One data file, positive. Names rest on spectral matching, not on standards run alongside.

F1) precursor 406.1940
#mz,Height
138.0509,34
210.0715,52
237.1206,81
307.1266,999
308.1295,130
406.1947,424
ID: Ion C18H29N3NaO6+, likely [M+Na]+ of C18H29N3O6; structure open. (p = 0.99). Elutes at 6.5 min.
Assigned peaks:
210.0715 C5H12N3O6+ loss of C13H17Na
237.1206 C10H18N2NaO3+ loss of C8H11NO3
307.1266 C15H19N2O5+ loss of C3H10NNaO
406.1947 C18H29N3NaO6+ (precursor)

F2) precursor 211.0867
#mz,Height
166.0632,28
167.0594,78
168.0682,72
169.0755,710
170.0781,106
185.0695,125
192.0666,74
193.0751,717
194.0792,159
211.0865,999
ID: Neutral formula C13H10N2O ([M+H]+); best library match 1-acetyl beta carboline, SMILES CC(=O)c1nccc2c1[nH]c1ccccc12. Isomers are not excluded. (Alkaloids and derivatives / Harmala alkaloids). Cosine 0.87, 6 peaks. Elutes at 7.3 min.
Assigned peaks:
167.0594 C11H7N2+ loss of C2H4O
169.0755 C11H9N2+ loss of C2H2O
185.0695 C11H9N2O+ loss of C2H2
192.0666 C13H8N2+•
193.0751 C13H9N2+ loss of H2O
211.0865 C13H11N2O+ (precursor)

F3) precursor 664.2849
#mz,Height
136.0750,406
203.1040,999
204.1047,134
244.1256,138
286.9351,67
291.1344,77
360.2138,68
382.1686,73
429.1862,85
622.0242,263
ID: No confident match or formula. Elutes at 7.4 min.

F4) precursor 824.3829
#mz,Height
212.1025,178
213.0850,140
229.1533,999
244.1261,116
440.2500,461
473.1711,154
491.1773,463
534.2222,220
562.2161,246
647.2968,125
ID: Unassigned. Elutes at 6.3 min.

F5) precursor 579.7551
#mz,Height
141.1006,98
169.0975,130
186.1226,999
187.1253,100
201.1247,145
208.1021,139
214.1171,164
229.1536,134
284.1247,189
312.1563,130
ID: Unknown. Elutes at 7.0 min.

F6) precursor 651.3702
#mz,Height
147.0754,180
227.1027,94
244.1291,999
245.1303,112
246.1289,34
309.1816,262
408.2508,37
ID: Ion C31H51N6O9+, likely [M+H]+ of C31H50N6O9; structure open. (p = 0.93). Elutes at 6.9 min.
Assigned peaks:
147.0754 C5H11N2O3+
227.1027 C11H11N6+
309.1816 C17H21N6+

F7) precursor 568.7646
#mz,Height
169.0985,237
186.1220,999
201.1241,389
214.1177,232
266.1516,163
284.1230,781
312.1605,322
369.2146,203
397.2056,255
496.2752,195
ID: Unknown. Elutes at 6.8 min.

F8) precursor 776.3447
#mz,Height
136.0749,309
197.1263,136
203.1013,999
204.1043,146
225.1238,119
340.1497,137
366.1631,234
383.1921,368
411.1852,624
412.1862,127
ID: Ion C35H50N7O13+, likely [M+H]+ of C35H49N7O13; structure open. Class: Polypeptides. (p = 0.93). Elutes at 7.3 min.
Assigned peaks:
136.0749 C8H10NO+
197.1263 C8H15N5O+•
203.1013 C8H15N2O4+
Chance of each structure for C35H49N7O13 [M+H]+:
CC(C)CC(NC(=O)C1CCC(=O)N1)C(=O)NC(CC(=O)O)C(=O)NC(C)C(=O)NC(Cc1ccc(O)cc1)C(=O)N1CCCC1C(=O)NC(CO)C(=O)O (in silico): 10%
something else: 90%

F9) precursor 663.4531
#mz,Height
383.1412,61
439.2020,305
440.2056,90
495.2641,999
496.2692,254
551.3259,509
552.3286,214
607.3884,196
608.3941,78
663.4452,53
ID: C42H63O4P, seen as [M+H]+. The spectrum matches Tris(2,4-di-tert-butylphenyl)phosphate, CC(C)(C)c1ccc(OP(=O)(Oc2ccc(C(C)(C)C)cc2C(C)(C)C)Oc2ccc(C(C)(C)C)cc2C(C)(C)C)c(C(C)(C)C)c1 (MSI level 2). Belongs to Organic acids and derivatives / Organic phosphoric acids and derivatives. Elutes at 10.0 min.
Assigned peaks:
439.2020 C26H32O4P+
495.2641 C30H40O4P+ loss of C12H24
551.3259 C34H48O4P+ loss of C8H16
607.3884 C38H56O4P+ loss of C4H8
663.4452 C42H64O4P+ (precursor)

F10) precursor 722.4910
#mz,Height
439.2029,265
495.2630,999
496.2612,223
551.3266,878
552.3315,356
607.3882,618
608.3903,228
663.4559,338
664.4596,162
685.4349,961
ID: No confident match or formula. Elutes at 10.0 min.

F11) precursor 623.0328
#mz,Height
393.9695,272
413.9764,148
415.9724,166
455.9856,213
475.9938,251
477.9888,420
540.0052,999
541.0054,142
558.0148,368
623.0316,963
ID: Unknown. Elutes at 7.8 min.

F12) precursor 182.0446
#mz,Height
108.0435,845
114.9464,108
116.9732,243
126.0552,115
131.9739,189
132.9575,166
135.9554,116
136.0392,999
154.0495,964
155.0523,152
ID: Ion C8H8NO4+, likely [M+H]+ of C8H7NO4; structure open. (p = 0.92). Elutes at 13.1 min.
Assigned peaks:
108.0435 C6H6NO+ loss of C2H2O3
126.0552 C6H8NO2+ loss of C2O2
136.0392 C7H6NO2+ loss of CH2O2
154.0495 C7H8NO3+ loss of CO

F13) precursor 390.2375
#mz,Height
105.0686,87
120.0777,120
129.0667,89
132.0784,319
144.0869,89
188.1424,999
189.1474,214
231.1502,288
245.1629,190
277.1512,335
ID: Unknown. Elutes at 6.6 min.

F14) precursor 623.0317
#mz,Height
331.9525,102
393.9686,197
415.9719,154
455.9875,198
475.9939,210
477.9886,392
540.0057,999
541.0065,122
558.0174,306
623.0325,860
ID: Not annotated. Elutes at 7.9 min.

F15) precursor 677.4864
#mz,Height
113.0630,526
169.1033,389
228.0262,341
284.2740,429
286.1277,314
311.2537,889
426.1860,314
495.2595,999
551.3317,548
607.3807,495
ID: Not annotated. Elutes at 9.8 min.

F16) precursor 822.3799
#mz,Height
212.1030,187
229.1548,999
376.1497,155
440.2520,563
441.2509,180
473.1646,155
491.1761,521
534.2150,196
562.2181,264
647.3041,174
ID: No confident match or formula. Elutes at 6.3 min.

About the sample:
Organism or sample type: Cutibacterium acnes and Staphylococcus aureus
Mass spectrometer: maXis
Treatment: coculture
Time: day 9
Material: culture supernatant
Strain: KPA171202 and JE2
Extract: methanol-water (4:1)
Medium: BHI broth, anaerobic
Data set: C.acnes and S.aureus BHI coculture
